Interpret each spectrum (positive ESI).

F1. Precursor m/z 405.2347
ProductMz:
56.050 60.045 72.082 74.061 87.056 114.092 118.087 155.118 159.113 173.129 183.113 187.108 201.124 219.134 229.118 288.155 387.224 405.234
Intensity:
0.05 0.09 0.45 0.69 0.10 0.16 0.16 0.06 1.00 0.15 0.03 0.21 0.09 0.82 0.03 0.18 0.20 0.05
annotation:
[C3H6N+] [C2H6NO+] [C4H10N+] [C3H8NO+] [C3H7N2O+] [C6H12NO+] [C5H12NO2+] [C8H15N2O+] [C7H15N2O2+] [C8H17N2O2+] - [C8H15N2O3+] [C9H17N2O3+] [C9H19N2O4+] - [C12H22N3O5+] [C17H31N4O6+] [C17H33N4O7+ (precursor)]
Assignment: C17H33N4O7+; most likely C17H32N4O7 as [M+H]+. No structure assigned. Energy setting: 27.5.
Candidates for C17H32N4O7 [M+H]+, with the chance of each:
- CC(C)C(NC(=O)C(NC(=O)C(NC(=O)C(N)CO)C(C)C)C(C)O)C(=O)O (in silico), p=0.11
- none of these, p=0.89

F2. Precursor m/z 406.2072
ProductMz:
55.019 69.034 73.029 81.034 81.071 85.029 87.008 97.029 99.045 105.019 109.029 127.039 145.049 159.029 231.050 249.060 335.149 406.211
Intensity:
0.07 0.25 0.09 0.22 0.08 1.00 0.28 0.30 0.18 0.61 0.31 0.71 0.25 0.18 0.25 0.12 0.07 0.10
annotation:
[C3H3O+] [C4H5O+] [C3H5O2+] [C5H5O+] [C6H9+] [C4H5O2+] [C3H3O3+] [C5H5O2+] [C5H7O2+] [C3H5O4+] [C6H5O2+] [C6H7O3+] [C6H9O4+] [C6H7O5+] [C9H11O7+] [C9H13O8+] [C18H23O6+] [C18H32NO9+ (precursor)]
Assignment: C18H32NO9+; most likely C18H28O9 as [M+NH4]+. No structure assigned. Energy setting: 27.5.

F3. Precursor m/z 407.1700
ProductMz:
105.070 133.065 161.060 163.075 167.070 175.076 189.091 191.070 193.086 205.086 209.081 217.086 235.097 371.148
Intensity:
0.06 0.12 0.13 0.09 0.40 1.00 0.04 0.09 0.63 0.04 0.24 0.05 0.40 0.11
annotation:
[C8H9+] [C9H9O+] [C10H9O2+] [C10H11O2+] [C9H11O3+] [C11H11O2+] [C12H13O2+] [C11H11O3+] [C11H13O3+] [C12H13O3+] [C11H13O4+] [C13H13O3+] [C13H15O4+] [C21H23O6+]
Assignment: C21H27O8+; most likely C21H26O8 as [M+H]+. No structure assigned. Energy setting: 27.5.

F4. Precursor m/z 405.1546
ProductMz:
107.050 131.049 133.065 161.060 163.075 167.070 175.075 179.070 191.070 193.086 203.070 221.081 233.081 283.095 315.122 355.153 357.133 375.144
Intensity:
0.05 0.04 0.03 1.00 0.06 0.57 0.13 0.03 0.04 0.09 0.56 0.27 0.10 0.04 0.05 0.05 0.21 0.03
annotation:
[C7H7O+] [C9H7O+] - [C10H9O2+] [C10H11O2+] [C9H11O3+] [C11H11O2+] - - [C11H13O3+] [C12H11O3+] [C12H13O4+] [C13H13O4+] - [C18H19O5+] - [C20H21O6+] -
Assignment: Composition C21H25O8+; not identified further. Energy setting: 27.5.

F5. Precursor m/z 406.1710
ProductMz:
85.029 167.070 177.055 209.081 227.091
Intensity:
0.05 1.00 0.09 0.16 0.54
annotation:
[C4H5O2+] [C9H11O3+] [C10H9O3+] [C11H13O4+] [C11H15O5+]
Assignment: C17H28NO10+; most likely C17H24O10 as [M+NH4]+. No structure assigned. Class: Organooxygen compounds. Energy setting: 27.5.
Candidates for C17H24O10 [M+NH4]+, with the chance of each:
- COc1cc(CCC(=O)O)cc(OC)c1OC1OC(CO)C(O)C(O)C1O (in silico), p=0.16
- COc1cc(CCC(=O)OC2OC(CO)C(O)C(O)C2O)cc(OC)c1O (in silico), p=0.03
- none of these, p=0.81

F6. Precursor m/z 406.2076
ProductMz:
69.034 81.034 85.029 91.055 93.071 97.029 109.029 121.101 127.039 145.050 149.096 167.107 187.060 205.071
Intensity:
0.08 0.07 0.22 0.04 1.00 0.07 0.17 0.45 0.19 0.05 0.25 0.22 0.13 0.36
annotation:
[C4H5O+] [C5H5O+] [C4H5O2+] - [C7H9+] [C5H5O2+] [C6H5O2+] [C9H13+] [C6H7O3+] [C6H9O4+] [C10H13O+] [C10H15O2+] [C8H11O5+] [C8H13O6+]
Assignment: C18H32NO9+; most likely C18H28O9 as [M+NH4]+. No structure assigned. Energy setting: 27.5.
Candidates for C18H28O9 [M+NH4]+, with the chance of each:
- CC(=O)OCC1OC(OCC=C(C)CCC=C(C)C(=O)O)C(O)C(O)C1O (in silico), p=0.08
- CC(=O)OCC1OC(OC(=O)C(C)=CCCC(C)=CCO)C(O)C(O)C1O (in silico), p=0.05
- C=CC(C)(O)CCC=C(C)C(=O)OC1OC(COC(C)=O)C(O)C(O)C1O (in silico), p=0.05
- none of these, p=0.82

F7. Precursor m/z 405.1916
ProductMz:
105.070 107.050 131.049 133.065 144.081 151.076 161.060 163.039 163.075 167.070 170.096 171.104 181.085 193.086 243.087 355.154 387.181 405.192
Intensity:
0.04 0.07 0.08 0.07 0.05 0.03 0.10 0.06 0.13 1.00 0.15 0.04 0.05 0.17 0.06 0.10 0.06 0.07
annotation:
[C8H9+] [C7H7O+] [C9H7O+] [C9H9O+] - - [C10H9O2+] [C9H7O3+] [C10H11O2+] [C9H11O3+] - - [C10H13O3+] [C11H13O3+] [C11H15O6+] [C21H23O5+] [C22H27O6+] [C22H29O7+ (precursor)]
Assignment: Composition C22H29O7+; not identified further. Energy setting: 27.5.

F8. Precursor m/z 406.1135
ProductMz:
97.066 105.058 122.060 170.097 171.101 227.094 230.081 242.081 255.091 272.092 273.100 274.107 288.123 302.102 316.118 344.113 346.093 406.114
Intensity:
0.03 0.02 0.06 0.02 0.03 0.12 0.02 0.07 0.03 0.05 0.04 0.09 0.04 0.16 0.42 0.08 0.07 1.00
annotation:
[C6H9O+] - [C7H8NO+] [C12H12N+] [C9H15O3+] [C14H13NO2+•] [C13H12NO3+] [C14H12NO3+] - [C15H14NO4+] [C15H15NO4+•] [C15H16NO4+] [C16H18NO4+] [C16H16NO5+] [C17H18NO5+] [C18H18NO6+] [C17H16NO7+] [C19H20NO9+ (precursor)]
Assignment: Tentative composition C19H20NO9+. Energy setting: 27.5.

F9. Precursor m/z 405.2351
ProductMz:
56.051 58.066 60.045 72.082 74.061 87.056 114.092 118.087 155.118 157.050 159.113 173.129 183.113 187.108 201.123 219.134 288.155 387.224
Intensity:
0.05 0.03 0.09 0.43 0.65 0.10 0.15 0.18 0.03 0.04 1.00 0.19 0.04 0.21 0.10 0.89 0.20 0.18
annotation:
[C3H6N+] - [C2H6NO+] [C4H10N+] [C3H8NO+] [C3H7N2O+] [C6H12NO+] [C5H12NO2+] - [C7H9O4+] [C7H15N2O2+] [C8H17N2O2+] - [C8H15N2O3+] [C9H17N2O3+] [C9H19N2O4+] [C12H22N3O5+] [C17H31N4O6+]
Assignment: C17H33N4O7+; most likely C17H32N4O7 as [M+H]+. No structure assigned. Energy setting: 27.5.
Candidates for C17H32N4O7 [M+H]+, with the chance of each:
- CC(C)C(NC(=O)C(NC(=O)C(NC(=O)C(N)CO)C(C)C)C(C)O)C(=O)O (in silico), p=0.11
- none of these, p=0.89

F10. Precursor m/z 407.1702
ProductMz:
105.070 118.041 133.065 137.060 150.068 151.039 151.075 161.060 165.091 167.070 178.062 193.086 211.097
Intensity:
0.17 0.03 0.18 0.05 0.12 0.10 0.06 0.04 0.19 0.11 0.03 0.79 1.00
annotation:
[C8H9+] - [C9H9O+] [C8H9O2+] [C9H10O2+•] [C8H7O3+] [C9H11O2+] [C10H9O2+] [C10H13O2+] [C9H11O3+] - [C11H13O3+] [C11H15O4+]
Assignment: C21H27O8+; most likely C21H26O8 as [M+H]+. No structure assigned. Energy setting: 27.5.

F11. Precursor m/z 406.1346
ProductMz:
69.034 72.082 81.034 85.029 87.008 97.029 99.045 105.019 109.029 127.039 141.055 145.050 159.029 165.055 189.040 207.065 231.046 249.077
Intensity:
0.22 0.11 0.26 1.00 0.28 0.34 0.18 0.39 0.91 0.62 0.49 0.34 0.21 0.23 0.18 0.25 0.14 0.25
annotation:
[C4H5O+] - [C5H5O+] [C4H5O2+] [C3H3O3+] [C5H5O2+] [C5H7O2+] [C3H5O4+] [C6H5O2+] [C6H7O3+] [C7H9O3+] [C6H9O4+] [C6H7O5+] [C9H9O3+] [C7H9O6+] [C11H11O4+] - -
Assignment: C16H24NO11+; most likely C16H20O11 as [M+NH4]+. No structure assigned. Energy setting: 27.5.
Candidates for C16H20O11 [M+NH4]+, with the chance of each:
- COc1cc(OC2OC(COC(=O)CC(=O)O)C(O)C(O)C2O)ccc1O (in silico), p=0.13
- none of these, p=0.87

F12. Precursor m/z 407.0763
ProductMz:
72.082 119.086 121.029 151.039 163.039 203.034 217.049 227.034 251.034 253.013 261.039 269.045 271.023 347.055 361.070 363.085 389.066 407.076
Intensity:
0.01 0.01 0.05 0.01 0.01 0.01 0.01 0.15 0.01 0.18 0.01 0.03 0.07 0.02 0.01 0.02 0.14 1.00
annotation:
- - [C7H5O2+] [C8H7O3+] [C9H7O3+] [C11H7O4+] [C12H9O4+] [C13H7O4+] - - - [C15H9O5+] - [C20H11O6+] - - [C22H13O7+] [C22H15O8+ (precursor)]
Assignment: Composition C22H15O8+; not identified further. Energy setting: 27.5.

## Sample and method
Species named by the depositors: Selaginella moellendorffii
Mass spectrometer: Q Exactive
Project: Reference metabolome of Selaginella moellendorffii, several tissues, redundant spectra removed
